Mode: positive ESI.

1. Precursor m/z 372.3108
large:
95.0860 [C7H11+] 81.0705 [C6H9+] 323.2578 277.2525 305.2471 109.1015 [C8H13+] 163.1481 [C12H19+] 135.1170 [C10H15+] 259.2419 149.1325 [C11H17+] 121.1014 [C9H13+] 123.1170 [C9H15+] 263.2367 107.0859 [C8H11+]
small:
287.2369 97.1017 [C7H13+] 93.0703 [C7H9+] 245.1742
Identity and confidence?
Likely formula C21H38O4 ([M+NH4]+, ion C21H42NO4+). (p = 0.98). Eluted at 10.7 min.

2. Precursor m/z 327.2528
large:
291.2321 [C19H31O2+] 121.1014 [C9H13+] 95.0861 [C7H11+] 135.1170 [C10H15+] 327.2541 [C19H35O4+ (precursor)] 81.0705 [C6H9+] 93.0704 [C7H9+] 109.1015 [C8H13+] 107.0860 [C8H11+] 83.0862 [C6H11+] 97.1016 149.1327 [C11H17+] 295.2273 119.0859 [C9H11+] 133.1013 [C10H13+] 147.1169 [C11H15+]
small:
79.0549 [C6H7+] 123.1171 [C9H15+]
Identity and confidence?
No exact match. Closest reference: Androstane-3,17-diol, CC12CCC3C(CCC4CC(O)CCC43C)C1CCC2O ([M+H]+ 293.2475), shifted by +34.0055 (+H2O2). Formula C19H34O4, [M+H]+. The formula is firmer than the structure. Eluted at 10.5 min.

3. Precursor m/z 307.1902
large:
247.1692 [C16H23O2+] 191.1067 [C12H15O2+] 205.1223 [C13H17O2+] 105.0703 [C8H9+] 219.1743 [C15H23O+] 149.0961 [C10H13O+]
small:
97.0653 [C6H9O+] 229.1587 [C16H21O+] 121.0650 [C8H9O+] 177.0911 [C11H13O2+] 163.1118 [C11H15O+] 307.1889 [C18H27O4+ (precursor)] 123.0807 [C8H11O+] 95.0860 [C7H11+] 159.1168 [C12H15+] 275.1639 119.0858 [C9H11+] 257.1535
Which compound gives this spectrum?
The ion is C18H27O4+. (p = 1.00). Eluted at 10.2 min.

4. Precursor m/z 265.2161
large:
265.2169 [C17H29O2+ (precursor)]
small:
95.0861 [C7H11+] 81.0705 [C6H9+] 97.0653 [C6H9O+] 121.1015 [C9H13+] 109.1016 [C8H13+] 107.0859 [C8H11+] 93.0705 [C7H9+] 135.1168 [C10H15+] 229.1951 [C17H25+] 133.1014 [C10H13+] 149.0962 [C10H13O+] 247.2053 149.1327 [C11H17+] 147.1171 [C11H15+] 119.0858 [C9H11+] 123.1172 [C9H15+] 173.1325
What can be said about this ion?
The ion is C17H29O2+. (p = 0.99). Eluted at 10.1 min.

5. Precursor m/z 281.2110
large:
263.2006 [C17H27O2+] 281.2124 [C17H29O3+ (precursor)] 95.0860 [C7H11+] 133.1013 [C10H13+] 235.1693 [C15H23O2+] 81.0705 [C6H9+] 109.1015 [C8H13+] 249.1851 93.0704 [C7H9+] 121.1015 [C9H13+] 119.0858 [C9H11+] 107.0860 [C8H11+] 109.0652 [C7H9O+] 135.1169 [C10H15+] 197.1173 [C11H17O3+] 83.0861 [C6H11+] 95.0497 [C6H7O+]
small:
147.1169 [C11H15+]
Annotation?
Level 3: related to the [M+H]+ ion of Walleminone, C=C1CC(O)C(O)C(C)C(=O)CC2C1CC2(C)C, with +C2H4 (+28.0313 Da). That gives C17H28O3 ([M+H]+). Treat the relationship as a lead only. Eluted at 10.4 min.

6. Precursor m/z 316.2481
large:
267.1955 [C16H27O3+] 249.1849 [C16H25O2+]
small:
239.2005 [C15H27O2+] 281.2114 [C17H29O3+] 109.0652 [C7H9O+] 95.0860 [C7H11+] 81.0705 [C6H9+] 107.0860 [C8H11+] 93.0704 [C7H9+] 95.0496 [C6H7O+] 121.1015 [C9H13+] 203.1795 109.1016 135.1169 239.1646 133.1013 270.1778 119.0858
What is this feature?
Likely formula C17H30O4 ([M+NH4]+, ion C17H34NO4+). (p = 0.98). Eluted at 10.1 min.

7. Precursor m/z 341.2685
large:
291.2320 [C19H31O2+] 309.2417 95.0860 [C7H11+] 81.0705 [C6H9+] 121.1015 [C9H13+] 109.1016 [C8H13+] 135.1168 [C10H15+] 93.0704 [C7H9+] 123.1169 [C9H15+] 107.0858 [C8H11+]
small:
147.1169 [C11H15+] 341.2684 [C20H37O4+ (precursor)] 133.1015 [C10H13+] 119.0861 [C9H11+] 83.0862 [C6H11+] 97.1016 [C7H13+] 105.0704 [C8H9+] 281.2173
Best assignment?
Likely formula C20H36O4 ([M+H]+, ion C20H37O4+). (p = 0.95). Eluted at 10.8 min.

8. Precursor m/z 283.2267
large:
265.2162 [C17H29O2+]
small:
95.0861 [C7H11+] 81.0705 [C6H9+] 123.1171 [C9H15+] 135.1169 [C10H15+] 109.1016 [C8H13+] 229.1952 [C17H25+] 121.1014 [C9H13+] 219.2108 [C16H27+] 247.2057 [C17H27O+] 107.0859 [C8H11+] 93.0704 [C7H9+] 149.1326 [C11H17+] 137.1326 [C10H17+] 97.0653 [C6H9O+] 283.2277 [C17H31O3+ (precursor)] 189.1638 [C14H21+] 83.0861 [C6H11+]
Annotation?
The ion is C17H31O3+. (p = 0.99). Eluted at 10.1 min.

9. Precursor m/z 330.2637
large:
263.2005 [C17H27O2+] 235.2056 [C16H27O+]
small:
217.1951 [C16H25+] 299.2216 281.2111 95.0860 [C7H11+] 295.2266 81.0705 [C6H9+] 161.1325 [C12H17+] 179.1430 [C12H19O+] 135.1169 [C10H15+] 121.1014 [C9H13+] 133.1012 [C10H13+] 109.1016 [C8H13+] 79.0549 [C6H7+] 119.0858 107.0860 147.1170
Best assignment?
Likely formula C18H32O4 ([M+NH4]+, ion C18H36NO4+). (p = 0.98). Eluted at 10.6 min.

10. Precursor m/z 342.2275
large:
247.1694 [C16H23O2+] 251.0703 307.1906 [C18H27O4+] 191.1068 223.0755 275.1646 [C17H23O3+] 307.2270 279.1019 289.2164
small:
95.0862 [C7H11+] 95.0497 [C6H7O+] 109.1015 [C8H13+] 195.0809 205.1228 163.1119 [C11H15O+] 151.0755 [C9H11O2+] 229.1592 [C16H21O+] 257.1538 [C17H21O2+]
What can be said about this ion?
Likely formula C18H28O5 ([M+NH4]+, ion C18H32NO5+). (p = 0.98). Eluted at 10.2 min.

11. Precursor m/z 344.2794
large:
106.0867 88.0763 277.2162 313.2376 [C18H33O4+]
small:
283.2638 [C18H35O2+] 95.0861 [C7H11+] 295.2270 [C18H31O3+] 267.2322 [C17H31O2+] 81.0705 [C6H9+] 121.1017 [C9H13+] 109.1014 [C8H13+] 135.1170 [C10H15+] 235.2046 107.0860 [C8H11+] 83.0861 [C6H11+] 249.2216 [C17H29O+] 97.1017 [C7H13+] 147.1171 [C11H15+]
Best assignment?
The ion is C19H38NO4+. (p = 1.00). Eluted at 10.9 min.

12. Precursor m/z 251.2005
large:
153.0911 [C9H13O2+] 209.1537 [C13H21O2+] 191.1432 [C13H19O+] 95.0497 [C6H7O+] 205.1588 [C14H21O+] 233.1537 251.2006 [C16H27O2+ (precursor)] 163.1482 [C12H19+] 193.1224 [C12H17O2+] 177.0911 149.0235 173.1326 [C13H17+] 93.0704 [C7H9+]
small:
107.0860 [C8H11+] 121.1015 [C9H13+] 193.1587 [C13H21O+] 149.0963 [C10H13O+] 111.0808 [C7H11O+]
What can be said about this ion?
The ion is C16H27O2+. (p = 1.00). Eluted at 10.2 min.

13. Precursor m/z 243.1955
large:
229.1799 [C13H25O3+] 95.0861 [C7H11+] 109.1015 [C8H13+] 81.0705 [C6H9+] 83.0862 [C6H11+] 165.1639 [C12H21+] 175.1483 [C13H19+] 123.1171 [C9H15+]
small:
97.1016 [C7H13+] 135.1169 93.0704 [C7H9+] 133.1013 [C10H13+] 183.1745 [C12H23O+] 211.1691 [C13H23O2+] 119.0857 [C9H11+] 147.1170 [C11H15+] 111.0808 [C7H11O+] 105.0703 [C8H9+]
Identity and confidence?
Likely formula C14H26O3 ([M+H]+, ion C14H27O3+). (p = 0.97). Eluted at 10.2 min.
Chance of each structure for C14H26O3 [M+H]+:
- 9% methyl 8-oxotridecanoate, CCCCCC(=O)CCCCCCC(=O)OC
- 4% methyl 12-oxotridecanoate, COC(=O)CCCCCCCCCCC(C)=O
- 4% methyl 9-oxotridecanoate, CCCCC(=O)CCCCCCCC(=O)OC
- 83% none of these

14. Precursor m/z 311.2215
large:
149.0598 [C9H9O2+] 95.0860 [C7H11+] 275.2006 81.0705 [C6H9+] 293.2119 [C18H29O3+] 109.1015 [C8H13+] 121.1015 [C9H13+] 209.1175 [C12H17O3+] 83.0499 [C5H7O+] 107.0861 [C8H11+] 133.1013 [C10H13+] 99.0810 [C6H11O+] 237.1090 93.0704 [C7H9+] 83.0861 [C6H11+] 119.0859 [C9H11+] 135.1171 [C10H15+] 261.1493
Identity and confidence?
The ion is C18H31O4+. (p = 1.00). Eluted at 10.1 min.

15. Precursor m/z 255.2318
large:
255.2318 [C16H31O2+ (precursor)] 95.0861 [C7H11+] 81.0705 [C6H9+] 99.0809 [C6H11O+] 109.1015 [C8H13+]
small:
123.1171 [C9H15+] 83.0861 [C6H11+] 121.1014 [C9H13+] 97.1017 [C7H13+] 135.1170 [C10H15+] 107.0860 [C8H11+] 149.1327 93.0704 [C7H9+] 219.2109 [C16H27+] 137.1326 [C10H17+] 163.1481 177.1636 [C13H21+] 85.0654 [C5H9O+]
Annotation?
The ion is C16H31O2+. (p = 1.00). Eluted at 10.5 min.

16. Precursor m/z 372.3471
large:
97.1017 [C7H13+] 83.0862 [C6H11+] 95.0861 [C7H11+] 81.0705 [C6H9+] 109.1016 [C8H13+] 319.2993 111.1172 [C8H15+] 123.1171 [C9H15+] 301.2888 121.1015 [C9H13+] 336.3264 [C22H42NO+] 135.1170 [C10H15+] 354.3370 [C22H44NO2+] 147.1168 [C11H15+] 133.1014 [C10H13+] 149.1326 [C11H17+]
small:
161.1327 [C12H17+] 175.1482 [C13H19+]
What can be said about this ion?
The ion is C22H46NO3+. (p = 1.00). Eluted at 10.4 min.

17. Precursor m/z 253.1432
large:
95.0860 [C7H11+] 139.1119 [C9H15O+] 217.1955 81.0705 [C6H9+]
small:
109.1016 [C8H13+] 123.1170 [C9H15+] 97.1017 [C7H13+] 83.0861 [C6H11+] 235.2054 93.0704 [C7H9+] 121.1014 [C9H13+] 193.1227 [C12H17O2+] 161.1327 [C12H17+] 221.1171 [C13H17O3+] 107.0860 [C8H11+] 147.1168 [C11H15+] 133.1014 [C10H13+] 177.1637
Which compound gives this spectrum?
The ion is C14H21O4+. (p = 0.99). Eluted at 10.6 min.

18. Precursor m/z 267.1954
large:
95.0860 [C7H11+] 121.1015 [C9H13+] 81.0705 [C6H9+] 93.0704 [C7H9+] 147.1169 [C11H15+] 109.1016 [C8H13+] 133.1013 [C10H13+] 107.0859 [C8H11+] 83.0862 [C6H11+] 249.1851 [C16H25O2+] 119.0858 [C9H11+] 97.1017 [C7H13+] 203.1795 [C15H23+] 135.1169 [C10H15+] 79.0549 [C6H7+] 91.0548 [C7H7+] 123.1171 [C9H15+] 105.0703 [C8H9+]
Best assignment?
The ion is C16H27O3+. (p = 1.00). Eluted at 10.5 min.

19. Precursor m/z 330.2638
large:
135.1170 [C10H15+] 217.1952 [C16H25+] 121.1014 [C9H13+] 95.0861 [C7H11+] 109.1015 [C8H13+] 235.2057 [C16H27O+] 81.0705 [C6H9+] 295.2273 [C18H31O3+] 263.2006 [C17H27O2+] 139.1119 [C9H15O+] 281.2110
small:
123.1171 [C9H15+] 83.0861 [C6H11+] 137.1326 [C10H17+] 107.0860 [C8H11+] 97.1017 [C7H13+] 93.0704 [C7H9+] 149.1327 [C11H17+]
Which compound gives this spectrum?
Likely formula C18H32O4 ([M+NH4]+, ion C18H36NO4+). (p = 0.99). Eluted at 10.1 min.

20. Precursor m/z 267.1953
large:
193.1224 [C12H17O2+] 235.1692 [C15H23O2+] 95.0861 [C7H11+] 253.1797 81.0705 [C6H9+] 267.1957 [C16H27O3+ (precursor)]
small:
151.0754 [C9H11O2+] 109.1015 [C8H13+] 239.2005 [C15H27O2+] 133.1013 [C10H13+] 107.0859 [C8H11+] 119.0857 [C9H11+] 109.0651 [C7H9O+] 83.0862 [C6H11+] 147.1169 [C11H15+] 121.1014 [C9H13+] 161.1324 [C12H17+] 137.0961 [C9H13O+]
Which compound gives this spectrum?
The ion is C16H27O3+. Possibly formed in the source. (p = 1.00). Eluted at 10.1 min.

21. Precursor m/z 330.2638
large:
217.1952 [C16H25+] 281.2110 95.0861 [C7H11+] 81.0705 [C6H9+] 111.0808 [C7H11O+] 235.2058 [C16H27O+] 295.2263 135.1169 [C10H15+] 109.1015 [C8H13+] 121.1014 [C9H13+] 123.1171 [C9H15+] 249.2211 277.2162 [C18H29O2+] 263.2007 [C17H27O2+] 313.1803 211.1692 [C13H23O2+] 127.1119 [C8H15O+] 253.2164 [C16H29O2+]
What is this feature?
Likely formula C18H32O4 ([M+NH4]+, ion C18H36NO4+). (p = 0.95). Eluted at 10.2 min.

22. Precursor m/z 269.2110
large:
95.0497 [C6H7O+] 193.1588 [C13H21O+]
small:
251.2007 [C16H27O2+] 109.0652 [C7H9O+] 98.9847 100.9889 107.0859 95.0860 81.0705 179.1432 109.1015 93.0705 121.1015 269.2114 [C16H29O3+ (precursor)] 99.0446 175.1481
Which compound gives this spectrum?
The ion is C16H29O3+. (p = 0.98). Eluted at 10.2 min.

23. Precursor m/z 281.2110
large:
115.0393 [C5H7O3+] 95.0861 [C7H11+] 281.2120 [C17H29O3+ (precursor)] 133.1013 [C10H13+] 109.1016 [C8H13+] 119.0859 [C9H11+] 81.0705 [C6H9+] 193.1222 [C12H17O2+] 123.1171 [C9H15+] 179.1068 [C11H15O2+] 151.1118 [C10H15O+] 249.1847 107.0859 [C8H11+] 121.1015 [C9H13+] 147.1171 [C11H15+] 83.0861 [C6H11+] 137.0965 [C9H13O+]
small:
221.1903 [C15H25O+]
Annotation?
The ion is C17H29O3+. (p = 0.99). Eluted at 10.6 min.

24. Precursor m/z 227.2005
large:
227.2005 [C14H27O2+ (precursor)] 95.0860 [C7H11+] 109.1015 [C8H13+] 135.1169 81.0705 [C6H9+]
small:
191.1794 [C14H23+] 107.0859 [C8H11+] 93.0704 [C7H9+] 85.0654 [C5H9O+] 121.1014 [C9H13+] 83.0861 [C6H11+] 149.1325 [C11H17+] 123.1170 [C9H15+] 97.1016 [C7H13+] 79.0548 [C6H7+] 113.0964 [C7H13O+] 127.1119 [C8H15O+] 151.1481 [C11H19+]
Best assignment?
Likely formula C14H26O2 ([M+H]+, ion C14H27O2+). (p = 0.96). Eluted at 10.1 min.

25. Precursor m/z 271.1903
large:
95.0861 [C7H11+] 81.0705 [C6H9+] 109.1015 [C8H13+] 83.0861 [C6H11+] 121.1015 [C9H13+] 217.1950 135.1170 [C10H15+] 97.1018 [C7H13+] 123.1170 [C9H15+] 133.1012 [C10H13+] 119.0858 [C9H11+] 211.1487 253.1584 147.1166 [C11H15+] 93.0704 [C7H9+] 225.1640 235.2054 183.1167 [C14H15+]
What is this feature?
The ion is C15H27O4+. (p = 0.99). Eluted at 10.3 min.

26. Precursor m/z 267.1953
large:
239.2006 [C15H27O2+] 95.0861 [C7H11+] 109.1015 [C8H13+] 267.1965 [C16H27O3+ (precursor)] 81.0705 [C6H9+] 83.0862 [C6H11+]
small:
179.1431 [C12H19O+] 97.1017 [C7H13+] 123.1171 [C9H15+] 133.1013 [C10H13+] 119.0858 [C9H11+] 107.0860 [C8H11+] 121.1016 [C9H13+] 135.1169 [C10H15+] 147.1170 [C11H15+] 93.0704 [C7H9+] 249.1856 [C16H25O2+] 221.1904 [C15H25O+]
What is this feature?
The ion is C16H27O3+. (p = 0.99). Eluted at 10.6 min.

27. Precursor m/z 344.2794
large:
135.1170 [C10H15+] 109.1016 [C8H13+] 149.1326 [C11H17+] 249.2213 [C17H29O+] 295.2267 95.0861 [C7H11+] 81.0705 [C6H9+] 231.2108 [C17H27+] 121.1015 [C9H13+] 277.2161
small:
123.1171 [C9H15+] 93.0704 [C7H9+] 107.0859 [C8H11+] 83.0861 [C6H11+] 105.0339 [C7H5O+] 137.1325 [C10H17+] 97.1017 [C7H13+] 164.0788
What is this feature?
Likely formula C19H34O4 ([M+NH4]+, ion C19H38NO4+). (p = 0.98). Eluted at 10.3 min.

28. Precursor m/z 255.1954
large:
237.1852 [C15H25O2+] 95.0861 [C7H11+] 81.0705 [C6H9+] 109.1016 [C8H13+] 121.1014 [C9H13+] 123.1171 [C9H15+] 107.0859 [C8H11+] 135.1171 [C10H15+] 93.0705 [C7H9+] 83.0863 [C6H11+] 240.1146 149.1328 [C11H17+] 97.1017 [C7H13+] 79.0549 [C6H7+] 141.1277 [C9H17O+] 177.1641 [C13H21+] 237.1292 191.1797 [C14H23+]
Identity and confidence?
The ion is C15H27O3+. (p = 0.99). Eluted at 10.2 min.

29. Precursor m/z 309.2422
large:
277.2162 [C18H29O2+] 249.2214 [C17H29O+]
small:
95.0861 [C7H11+] 81.0705 [C6H9+] 231.2107 [C17H27+] 109.1016 [C8H13+] 133.1013 [C10H13+] 121.1015 [C9H13+] 111.0808 [C7H11O+] 135.1171 [C10H15+] 93.0705 [C7H9+] 119.0859 [C9H11+] 107.0860 [C8H11+] 259.2056 [C18H27O+] 149.1326 [C11H17+] 83.0862 [C6H11+] 147.1169 [C11H15+] 105.0704 [C8H9+]
Identity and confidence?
The ion is C19H33O3+. Likely class: Fatty Acyls. (p = 0.99). Eluted at 10.8 min.

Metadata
Source given for the study: environmental samples
Instrument: Q Exactive
Preparation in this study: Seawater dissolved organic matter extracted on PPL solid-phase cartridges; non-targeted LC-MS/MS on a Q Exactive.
Extract: PPL solid-phase extraction
Material: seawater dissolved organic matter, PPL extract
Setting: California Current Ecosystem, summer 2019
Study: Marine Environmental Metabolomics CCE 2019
